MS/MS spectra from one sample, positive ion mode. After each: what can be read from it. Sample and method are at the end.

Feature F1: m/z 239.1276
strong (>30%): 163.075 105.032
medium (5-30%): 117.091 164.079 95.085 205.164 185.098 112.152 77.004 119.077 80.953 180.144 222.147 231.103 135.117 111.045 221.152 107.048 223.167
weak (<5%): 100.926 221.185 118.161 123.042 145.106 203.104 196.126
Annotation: C13H19O4+; most likely C13H18O4 as [M+H]+. No structure assigned. Retention 5.2 min.
Peak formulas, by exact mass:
  163.075 C10H11O2+
  135.117 C10H15+
  117.091 C6H13O2+
  105.032 C7H5O+
  95.085 C7H11+
Ranked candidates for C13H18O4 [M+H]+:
  1-(2-hydroxypropoxy)propan-2-yl benzoate, CC(O)COCC(C)OC(=O)c1ccccc1: 0.37
  1-(1-hydroxypropan-2-yloxy)propan-2-yl benzoate, CC(CO)OCC(C)OC(=O)c1ccccc1: 0.11
  other: 0.52

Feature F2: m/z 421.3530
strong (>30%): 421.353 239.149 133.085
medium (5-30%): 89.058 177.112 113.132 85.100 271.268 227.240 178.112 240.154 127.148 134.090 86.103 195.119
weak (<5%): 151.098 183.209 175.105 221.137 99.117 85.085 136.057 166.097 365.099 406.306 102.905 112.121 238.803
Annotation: C23H49O6+; most likely C23H48O6 as [M+H]+. No structure assigned. Retention 6.7 min.
Peak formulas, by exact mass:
  421.353 C23H49O6+ (precursor)
  239.149 C10H23O6+
  183.209 C13H27+
  127.148 C9H19+
  113.132 C8H17+
  99.117 C7H15+
  85.100 C6H13+
Ranked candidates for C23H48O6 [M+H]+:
  2-[2-[2-[2-(2-tridecoxyethoxy)ethoxy]ethoxy]ethoxy]ethanol, CCCCCCCCCCCCCOCCOCCOCCOCCOCCO: 0.46
  CC(C)CC(C)CC(C)CC(C)COCCOCCOCCOCCOCCO: 0.04
  CC(C)CC(C)CCCC(C)CCOCCOCCOCCOCCOCCO: 0.03
  other: 0.47

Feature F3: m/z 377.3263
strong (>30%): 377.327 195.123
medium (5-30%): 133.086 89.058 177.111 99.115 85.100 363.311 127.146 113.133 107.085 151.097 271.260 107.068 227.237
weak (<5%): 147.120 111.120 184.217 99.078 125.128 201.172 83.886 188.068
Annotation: C21H45O5+; most likely C21H44O5 as [M+H]+. No structure assigned. Retention 6.7 min.
Peak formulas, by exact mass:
  377.327 C21H45O5+ (precursor)
  363.311 C20H43O5+
  271.260 C17H35O2+
  227.237 C15H31O+
  195.123 C8H19O5+
  113.133 C8H17+
  107.085 C8H11+
  85.100 C6H13+
Ranked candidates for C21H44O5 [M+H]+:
  2-[2-[2-(2-tridecoxyethoxy)ethoxy]ethoxy]ethanol, CCCCCCCCCCCCCOCCOCCOCCOCCO: 0.43
  2-[2-[2-[2-(11-methyldodecoxy)ethoxy]ethoxy]ethoxy]ethanol, CC(C)CCCCCCCCCCOCCOCCOCCOCCO: 0.05
  other: 0.52

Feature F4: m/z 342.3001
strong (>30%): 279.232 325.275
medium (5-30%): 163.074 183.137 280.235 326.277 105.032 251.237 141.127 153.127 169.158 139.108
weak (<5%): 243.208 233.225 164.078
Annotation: C20H40NO3+; most likely C20H36O3 as [M+NH4]+. No structure assigned. Retention 7.6 min.
Peak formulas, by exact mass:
  279.232 C18H31O2+
  251.237 C17H31O+
  233.225 C17H29+
  183.137 C11H19O2+
  169.158 C11H21O+
  153.127 C10H17O+
  141.127 C9H17O+

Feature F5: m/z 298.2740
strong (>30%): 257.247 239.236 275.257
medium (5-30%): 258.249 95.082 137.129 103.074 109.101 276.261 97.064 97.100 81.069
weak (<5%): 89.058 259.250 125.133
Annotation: Composition C18H36NO2+; not identified further. Retention 7.7 min.
Peak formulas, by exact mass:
  257.247 C16H33O2+
  239.236 C16H31O+
  109.101 C8H13+
  103.074 C5H11O2+
  97.064 C6H9O+
  81.069 C6H9+

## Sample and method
Organism or sample type: Homo sapiens
Mass spectrometer: maXis
Preparation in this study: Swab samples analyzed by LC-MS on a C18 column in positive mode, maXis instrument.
Study design: Surface skin metabolomics of surfers sampled at different body sites, plus a surfboard sample. Volunteers were each swabbed at nine body sites. The design allows comparison of body sites.
Run details: material: skin swab, ear; method: C18 column, positive mode, maXis
Title: Surferbiome London
Tags: surferbiome, american gut
